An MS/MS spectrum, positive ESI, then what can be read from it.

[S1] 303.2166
81.0700 = 18 "C6H9+"
95.0856 = 20 "C7H11+"
119.0856 = 18 "C9H11+"
133.1013 = 18 "C10H13+"
175.1483 = 31 "C13H19+"
203.1433 = 28 "C14H19O+"
217.1953 = 57
221.1538 = 100 "C14H21O2+"
235.2059 = 58
253.1801 = 41 "C15H25O3+"
Annotation: Ion C16H31O5+, likely [M+H]+ of C16H30O5; structure open. (p = 1.00). tR 1156 s.

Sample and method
Source given for the study: environmental samples
Run details: method: laboratory 24; extract: PPL solid-phase extraction; material: algae extract 45% in marine DOM
Data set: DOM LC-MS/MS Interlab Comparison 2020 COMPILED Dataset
